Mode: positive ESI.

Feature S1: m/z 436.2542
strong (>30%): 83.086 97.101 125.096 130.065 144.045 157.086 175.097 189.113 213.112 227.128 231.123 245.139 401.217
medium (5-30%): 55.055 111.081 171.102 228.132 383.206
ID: The ion is C20H38NO9+. (p = 0.99). RT = 3.8 min.
Annotated peaks: 55.055 C4H7+ | 83.086 C6H11+ | 97.101 C7H13+ | 111.081 C7H11O+ | 125.096 C8H13O+ | 157.086 C8H13O3+ | 171.102 C9H15O3+ | 175.097 C8H15O4+ | 189.113 C9H17O4+ | 213.112 C11H17O4+ | 227.128 C12H19O4+ | 231.123 C11H19O5+ | 245.139 C12H21O5+ | 383.206 C20H31O7+ (2 H2O + NH3 lost) | 401.217 C20H33O8+ (H2O + NH3 lost)

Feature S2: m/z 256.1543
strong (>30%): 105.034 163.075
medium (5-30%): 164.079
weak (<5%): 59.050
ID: The ion is C13H22NO4+. (p = 1.00). RT = 3.8 min.
Annotated peaks: 59.050 C3H7O+ | 105.034 C7H5O+ | 163.075 C10H11O2+ (C3H11NO2 lost)

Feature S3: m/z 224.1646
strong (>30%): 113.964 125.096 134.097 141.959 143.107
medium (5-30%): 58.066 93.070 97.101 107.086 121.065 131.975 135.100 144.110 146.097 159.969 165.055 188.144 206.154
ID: Ion C13H22NO2+, likely [M+H]+ of C13H21NO2; structure open. (p = 0.96). RT = 3.9 min.
Annotated peaks: 58.066 C3H8N+ | 93.070 C7H9+ | 97.101 C7H13+ | 107.086 C8H11+ | 121.065 C8H9O+ | 125.096 C8H13O+ (C5H9NO lost) | 134.097 C9H12N+ (C4H10O2 lost) | 143.107 C8H15O2+ (C5H7N lost) | 146.097 C10H12N+ (C3H10O2 lost) | 188.144 C13H18N+ (2 H2O lost) | 206.154 C13H20NO+ (H2O lost)

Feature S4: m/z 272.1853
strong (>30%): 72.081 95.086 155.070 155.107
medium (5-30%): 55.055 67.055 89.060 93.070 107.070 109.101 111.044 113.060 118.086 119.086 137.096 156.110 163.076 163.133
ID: The ion is C14H26NO4+. (p = 0.98). RT = 3.9 min.
Annotated peaks: 55.055 C4H7+ | 67.055 C5H7+ | 93.070 C7H9+ | 95.086 C7H11+ | 107.070 C4H11O3+ | 109.101 C8H13+ | 111.044 C6H7O2+ | 113.060 C6H9O2+ | 119.086 C9H11+ | 137.096 C9H13O+ | 155.070 C8H11O3+ | 155.107 C9H15O2+ | 163.133 C8H19O3+

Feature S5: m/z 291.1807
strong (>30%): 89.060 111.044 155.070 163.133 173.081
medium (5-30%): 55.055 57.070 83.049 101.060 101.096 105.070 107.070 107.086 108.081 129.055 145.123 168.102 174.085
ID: Ion C14H27O6+, likely [M+H]+ of C14H26O6; structure open. (p = 0.96). RT = 3.9 min.
Ranked candidates for C14H26O6 [M+H]+: 6-[2-(2-butoxyethoxy)ethoxy]-6-oxohexanoic acid, CCCCOCCOCCOC(=O)CCCCC(=O)O, p=46% | something else, p=54%
Annotated peaks: 55.055 C4H7+ | 57.070 C4H9+ | 83.049 C5H7O+ | 89.060 C4H9O2+ | 101.060 C5H9O2+ | 101.096 C6H13O+ | 105.070 C8H9+ | 107.070 C4H11O3+ | 107.086 C8H11+ | 111.044 C6H7O2+ | 129.055 C6H9O3+ | 145.123 C8H17O2+ | 155.070 C8H11O3+ | 163.133 C8H19O3+ | 173.081 C8H13O4+

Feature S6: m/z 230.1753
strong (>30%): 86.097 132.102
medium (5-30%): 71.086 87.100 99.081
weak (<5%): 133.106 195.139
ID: Ion C12H24NO3+, likely [M+H]+ of C12H23NO3; structure open. Likely class: Carboxylic acids and derivatives. (p = 0.97). RT = 3.9 min.
Annotated peaks: 71.086 C5H11+ | 86.097 C5H12N+ | 99.081 C6H11O+ | 132.102 C6H14NO2+ (C6H10O lost) | 195.139 C12H19O2+ (H2O + NH3 lost)

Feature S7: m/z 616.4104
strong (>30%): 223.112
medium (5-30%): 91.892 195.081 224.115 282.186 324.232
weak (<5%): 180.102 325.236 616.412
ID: Unknown. RT = 4.0 min

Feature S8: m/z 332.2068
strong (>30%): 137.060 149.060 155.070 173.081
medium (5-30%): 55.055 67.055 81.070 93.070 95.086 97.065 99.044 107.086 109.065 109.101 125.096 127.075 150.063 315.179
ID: Ion C16H30NO6+, likely [M+NH4]+ of C16H26O6; structure open. (p = 0.90). RT = 4.0 min.
Annotated peaks: 55.055 C4H7+ | 67.055 C5H7+ | 81.070 C6H9+ | 93.070 C7H9+ | 95.086 C7H11+ | 97.065 C6H9O+ | 99.044 C5H7O2+ | 107.086 C8H11+ | 109.065 C7H9O+ | 109.101 C8H13+ | 125.096 C8H13O+ | 127.075 C7H11O2+ | 137.060 C8H9O2+ | 149.060 C9H9O2+ | 155.070 C8H11O3+ | 173.081 C8H13O4+ | 315.179 C16H27O6+ (NH3 lost)

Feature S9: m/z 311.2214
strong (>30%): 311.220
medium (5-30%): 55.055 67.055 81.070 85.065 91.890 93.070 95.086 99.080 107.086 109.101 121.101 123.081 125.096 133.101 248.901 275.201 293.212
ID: Unknown. RT = 4.0 min

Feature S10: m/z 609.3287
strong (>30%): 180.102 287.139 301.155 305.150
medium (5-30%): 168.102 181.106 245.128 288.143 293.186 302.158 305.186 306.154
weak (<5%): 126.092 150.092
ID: The ion is C33H45N4O7+. (p = 0.97). RT = 4.0 min.
Annotated peaks: 126.092 C7H12NO+ | 150.092 C9H12NO+ | 168.102 C9H14NO2+ | 180.102 C10H14NO2+ | 245.128 C14H17N2O2+ | 287.139 C16H19N2O3+ | 293.186 C16H25N2O3+ | 301.155 C17H21N2O3+ | 305.150 C16H21N2O4+ | 305.186 C17H25N2O3+

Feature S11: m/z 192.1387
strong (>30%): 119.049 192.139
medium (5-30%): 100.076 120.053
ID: C12H17NO, seen as [M+H]+. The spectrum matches DEET, CCN(CC)C(=O)c1cccc(C)c1 (MSI level 2). RT = 4.0 min.
Annotated peaks: 100.076 C5H10NO+ from *C(=O)N(CC)CC | 119.049 C8H7O+ from *C(=O)c1cccc(C)c1 | 192.139 precursor

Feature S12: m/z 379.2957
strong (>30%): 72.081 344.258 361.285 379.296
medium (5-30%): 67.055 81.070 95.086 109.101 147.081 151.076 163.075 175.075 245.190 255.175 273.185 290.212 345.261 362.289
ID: Ion C22H39N2O3+, likely [M+H]+ of C22H38N2O3; structure open. (p = 0.89). RT = 4.0 min.
Annotated peaks: 67.055 C5H7+ | 72.081 C4H10N+ | 81.070 C6H9+ | 95.086 C7H11+ | 109.101 C8H13+ | 147.081 C10H11O+ | 151.076 C9H11O2+ | 163.075 C10H11O2+ | 175.075 C11H11O2+ | 245.190 C17H25O+ | 290.212 C18H28NO2+ (C4H11NO lost) | 344.258 C22H34NO2+ (H2O + NH3 lost) | 361.285 C22H37N2O2+ (H2O lost) | 379.296 precursor

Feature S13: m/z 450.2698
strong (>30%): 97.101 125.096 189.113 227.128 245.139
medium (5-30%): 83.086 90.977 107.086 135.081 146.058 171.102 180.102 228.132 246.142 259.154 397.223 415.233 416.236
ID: Tentative composition C21H40NO9+. RT = 4.0 min.
Annotated peaks: 83.086 C6H11+ | 97.101 C7H13+ | 107.086 C8H11+ | 125.096 C8H13O+ | 135.081 C9H11O+ | 171.102 C9H15O3+ | 180.102 C10H14NO2+ | 189.113 C9H17O4+ | 227.128 C12H19O4+ | 245.139 C12H21O5+ | 259.154 C13H23O5+ | 397.223 C21H33O7+ (2 H2O + NH3 lost) | 415.233 C21H35O8+ (H2O + NH3 lost)

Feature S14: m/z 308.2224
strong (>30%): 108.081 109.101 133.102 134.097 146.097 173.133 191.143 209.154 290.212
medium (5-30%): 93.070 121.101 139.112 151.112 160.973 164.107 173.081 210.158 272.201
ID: The ion is C18H30NO3+. (p = 0.98). RT = 4.0 min.
Annotated peaks: 93.070 C7H9+ | 108.081 C7H10N+ | 109.101 C8H13+ | 121.101 C9H13+ | 133.102 C10H13+ | 134.097 C9H12N+ | 139.112 C9H15O+ | 146.097 C10H12N+ | 151.112 C10H15O+ | 164.107 C10H14NO+ | 173.133 C13H17+ | 191.143 C13H19O+ | 209.154 C13H21O2+ (C5H9NO lost) | 272.201 C18H26NO+ (2 H2O lost) | 290.212 C18H28NO2+ (H2O lost)

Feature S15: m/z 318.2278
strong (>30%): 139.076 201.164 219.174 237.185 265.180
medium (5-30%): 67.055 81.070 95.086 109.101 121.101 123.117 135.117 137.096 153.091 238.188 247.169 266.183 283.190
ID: Ion C16H32NO5+, likely [M+NH4]+ of C16H28O5; structure open. (p = 0.99). RT = 4.0 min.
Annotated peaks: 67.055 C5H7+ | 81.070 C6H9+ | 95.086 C7H11+ | 109.101 C8H13+ | 121.101 C9H13+ | 123.117 C9H15+ | 135.117 C10H15+ | 137.096 C9H13O+ | 139.076 C8H11O2+ | 153.091 C9H13O2+ | 201.164 C15H21+ | 219.174 C15H23O+ (CH9NO4 lost) | 237.185 C15H25O2+ (CH7NO3 lost) | 247.169 C16H23O2+ (H9NO3 lost) | 265.180 C16H25O3+ (2 H2O + NH3 lost) | 283.190 C16H27O4+ (H2O + NH3 lost)

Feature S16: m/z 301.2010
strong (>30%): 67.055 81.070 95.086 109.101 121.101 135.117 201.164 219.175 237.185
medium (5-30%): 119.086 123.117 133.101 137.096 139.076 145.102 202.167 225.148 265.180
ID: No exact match. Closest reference: a known compound, O=C(O)CCCCCCCCCCC(=O)CCCCC(=O)O ([M+H]+ 315.2166), shifted by -14.0157 (-CH2). 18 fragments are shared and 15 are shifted. Likely C16H28O5, observed as [M+H]+. The scaffold is a hypothesis. RT = 4.1 min.
Annotated peaks: 67.055 C5H7+ | 81.070 C6H9+ | 95.086 C7H11+ | 109.101 C8H13+ | 119.086 C9H11+ | 121.101 C9H13+ | 123.117 C9H15+ | 133.101 C10H13+ | 135.117 C10H15+ | 137.096 C9H13O+ | 145.102 C11H13+ | 201.164 C15H21+ | 219.175 C15H23O+ (CH6O4 lost) | 237.185 C15H25O2+ (CH2O2 + H2O lost) | 265.180 C16H25O3+ (2 H2O lost)

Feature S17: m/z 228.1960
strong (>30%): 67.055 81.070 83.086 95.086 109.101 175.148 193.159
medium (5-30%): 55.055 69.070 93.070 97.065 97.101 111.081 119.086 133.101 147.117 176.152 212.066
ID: The ion is C13H26NO2+. (p = 1.00). RT = 4.1 min.
Annotated peaks: 55.055 C4H7+ | 67.055 C5H7+ | 69.070 C5H9+ | 81.070 C6H9+ | 83.086 C6H11+ | 93.070 C7H9+ | 95.086 C7H11+ | 97.065 C6H9O+ | 97.101 C7H13+ | 109.101 C8H13+ | 111.081 C7H11O+ | 119.086 C9H11+ | 133.101 C10H13+ (C3H13NO2 lost) | 147.117 C11H15+ (C2H11NO2 lost) | 175.148 C13H19+ (2 H2O + NH3 lost) | 193.159 C13H21O+ (H2O + NH3 lost)

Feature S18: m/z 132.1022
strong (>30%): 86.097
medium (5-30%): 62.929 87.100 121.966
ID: Ion C6H14NO2+, likely [M+H]+ of C6H13NO2; structure open. Likely class: Carboxylic acids and derivatives. (p = 1.00). RT = 4.1 min.
Ranked candidates for C6H13NO2 [M+H]+: Leucine, CC(C)CC(N)C(=O)O, p=17% | Isoleucine, CCC(C)C(N)C(=O)O, p=13% | something else, p=70%
Annotated peaks: 86.097 C5H12N+ (CH2O2 lost)

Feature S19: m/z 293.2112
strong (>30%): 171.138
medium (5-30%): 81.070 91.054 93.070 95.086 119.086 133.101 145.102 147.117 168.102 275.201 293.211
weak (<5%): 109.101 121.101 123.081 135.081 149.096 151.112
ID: The ion is C18H29O3+. (p = 0.99). RT = 4.2 min.
Annotated peaks: 81.070 C6H9+ | 91.054 C7H7+ | 93.070 C7H9+ | 95.086 C7H11+ | 109.101 C8H13+ | 119.086 C9H11+ | 121.101 C9H13+ | 123.081 C8H11O+ | 133.101 C10H13+ | 135.081 C9H11O+ | 145.102 C11H13+ | 147.117 C11H15+ | 149.096 C10H13O+ | 151.112 C10H15O+ | 171.138 C10H19O2+ | 275.201 C18H27O2+ (H2O lost) | 293.211 precursor

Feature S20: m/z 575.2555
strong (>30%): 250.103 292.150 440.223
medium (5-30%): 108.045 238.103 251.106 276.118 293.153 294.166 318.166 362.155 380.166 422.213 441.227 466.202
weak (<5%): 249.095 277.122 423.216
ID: [M+H]+ of C33H35FN2O6. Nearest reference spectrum para-Hydroxyatorvastatin, CC(C)c1c(C(=O)Nc2ccc(O)cc2)c(-c2ccccc2)c(-c2ccc(F)cc2)n1CCC(O)CC(O)CC(=O)O; the fit is partial, so an isomer is as likely. Could also be ortho-Hydroxyatorvastatin (CC(C)c1c(C(=O)Nc2ccccc2O)c(-c2ccccc2)c(-c2ccc(F)cc2)n1CCC(O)CC(O)CC(=O)O). RT = 4.2 min.
Annotated peaks: 108.045 C6H6NO+ | 238.103 C16H13FN+ | 250.103 C17H13FN+ | 276.118 C19H15FN+ | 292.150 C20H19FN+ | 294.166 C20H21FN+ | 318.166 C22H21FN+

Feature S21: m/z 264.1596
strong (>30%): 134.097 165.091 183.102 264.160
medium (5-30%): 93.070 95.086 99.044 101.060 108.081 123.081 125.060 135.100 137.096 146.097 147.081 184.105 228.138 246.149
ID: The ion is C15H22NO3+. (p = 0.99). RT = 4.2 min.
Annotated peaks: 93.070 C7H9+ | 95.086 C7H11+ | 99.044 C5H7O2+ | 101.060 C5H9O2+ | 108.081 C7H10N+ | 123.081 C8H11O+ | 125.060 C7H9O2+ | 134.097 C9H12N+ | 137.096 C9H13O+ | 146.097 C10H12N+ | 147.081 C10H11O+ | 165.091 C10H13O2+ (C5H9NO lost) | 183.102 C10H15O3+ (C5H7N lost) | 228.138 C15H18NO+ (2 H2O lost) | 246.149 C15H20NO2+ (H2O lost) | 264.160 precursor

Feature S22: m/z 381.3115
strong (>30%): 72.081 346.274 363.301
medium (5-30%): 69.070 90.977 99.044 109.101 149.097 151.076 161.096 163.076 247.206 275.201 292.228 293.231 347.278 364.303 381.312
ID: Ion C22H41N2O3+, likely [M+H]+ of C22H40N2O3; structure open. (p = 0.92). RT = 4.2 min.
Annotated peaks: 69.070 C5H9+ | 72.081 C4H10N+ | 99.044 C5H7O2+ | 109.101 C8H13+ | 149.097 C10H13O+ | 151.076 C9H11O2+ | 161.096 C11H13O+ | 163.076 C10H11O2+ | 247.206 C17H27O+ | 292.228 C18H30NO2+ (C4H11NO lost) | 346.274 C22H36NO2+ (H2O + NH3 lost) | 363.301 C22H39N2O2+ (H2O lost) | 381.312 precursor

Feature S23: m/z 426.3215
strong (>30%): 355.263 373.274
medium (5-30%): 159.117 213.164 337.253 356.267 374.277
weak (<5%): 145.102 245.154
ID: cholic acid, C24H40O5, [M+NH4]+, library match (level 2). SMILES CC(CCC(=O)O)C1CCC2C3C(O)CC4CC(O)CCC4(C)C3CC(O)C12C. RT = 4.3 min.
Annotated peaks: 145.102 C11H13+ | 159.117 C12H15+ | 213.164 C16H21+ | 337.253 C24H33O+ (H11NO4 lost) | 355.263 C24H35O2+ (H9NO3 lost) | 373.274 C24H37O3+ (2 H2O + NH3 lost)

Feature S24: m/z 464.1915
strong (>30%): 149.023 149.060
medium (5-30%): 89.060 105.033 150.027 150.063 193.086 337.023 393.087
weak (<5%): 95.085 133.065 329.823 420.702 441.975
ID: Ion C23H30NO9+, likely [M+NH4]+ of C23H26O9; structure open. (p = 0.97). RT = 4.3 min.
Ranked candidates for C23H26O9 [M+NH4]+: O=C(OCCOCCOC(=O)c1ccccc1C(=O)OCCOCCO)c1ccccc1 (in silico), p=23% | something else, p=77%
Annotated peaks: 89.060 C4H9O2+ | 95.085 C7H11+ | 105.033 C7H5O+ | 133.065 C9H9O+ | 149.023 C8H5O3+ | 149.060 C9H9O2+ | 193.086 C11H13O3+

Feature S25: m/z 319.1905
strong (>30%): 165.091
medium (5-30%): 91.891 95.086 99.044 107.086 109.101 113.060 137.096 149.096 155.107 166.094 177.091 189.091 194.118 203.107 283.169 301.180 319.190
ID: The ion is C19H27O4+. (p = 1.00). RT = 4.3 min.
Annotated peaks: 95.086 C7H11+ | 99.044 C5H7O2+ | 107.086 C8H11+ | 109.101 C8H13+ | 113.060 C6H9O2+ | 137.096 C9H13O+ | 149.096 C10H13O+ | 155.107 C9H15O2+ | 165.091 C10H13O2+ | 177.091 C11H13O2+ | 189.091 C12H13O2+ | 203.107 C13H15O2+ | 283.169 C19H23O2+ (2 H2O lost) | 301.180 C19H25O3+ (H2O lost) | 319.190 precursor

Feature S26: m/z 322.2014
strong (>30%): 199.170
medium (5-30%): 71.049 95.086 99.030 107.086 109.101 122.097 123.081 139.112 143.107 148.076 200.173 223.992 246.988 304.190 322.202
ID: The ion is C18H28NO4+. (p = 0.98). RT = 4.3 min.
Annotated peaks: 71.049 C4H7O+ | 95.086 C7H11+ | 107.086 C8H11+ | 109.101 C8H13+ | 122.097 C8H12N+ | 123.081 C8H11O+ | 139.112 C9H15O+ | 143.107 C8H15O2+ | 148.076 C9H10NO+ | 199.170 C12H23O2+ | 304.190 C18H26NO3+ (H2O lost) | 322.202 precursor

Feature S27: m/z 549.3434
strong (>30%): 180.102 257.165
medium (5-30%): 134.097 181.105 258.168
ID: Unassigned. RT = 4.4 min

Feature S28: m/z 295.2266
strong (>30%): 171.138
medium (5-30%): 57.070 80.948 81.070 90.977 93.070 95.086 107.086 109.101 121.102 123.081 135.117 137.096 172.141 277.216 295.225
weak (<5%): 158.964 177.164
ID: The ion is C18H31O3+. (p = 1.00). RT = 4.4 min.
Annotated peaks: 57.070 C4H9+ | 81.070 C6H9+ | 93.070 C7H9+ | 95.086 C7H11+ | 107.086 C8H11+ | 109.101 C8H13+ | 121.102 C9H13+ | 123.081 C8H11O+ | 135.117 C10H15+ | 137.096 C9H13O+ | 171.138 C10H19O2+ | 177.164 C13H21+ | 277.216 C18H29O2+ (H2O lost) | 295.225 precursor

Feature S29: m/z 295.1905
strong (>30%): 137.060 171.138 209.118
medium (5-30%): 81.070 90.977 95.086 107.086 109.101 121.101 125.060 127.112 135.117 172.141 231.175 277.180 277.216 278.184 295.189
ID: The ion is C17H27O4+. (p = 0.99). RT = 4.4 min.
Annotated peaks: 81.070 C6H9+ | 95.086 C7H11+ | 107.086 C8H11+ | 109.101 C8H13+ | 121.101 C9H13+ | 125.060 C7H9O2+ | 127.112 C8H15O+ | 135.117 C10H15+ | 137.060 C8H9O2+ | 171.138 C10H19O2+ | 209.118 C12H17O3+ (C5H10O lost) | 231.175 C16H23O+ (CH2O2 + H2O lost) | 277.180 C17H25O3+ (H2O lost) | 295.189 precursor

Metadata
Sample origin: Homo sapiens
Instrument: Q Exactive
Study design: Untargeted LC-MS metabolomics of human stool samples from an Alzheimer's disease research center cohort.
Material: stool
Dataset: U19 Stanford ADRC Samples
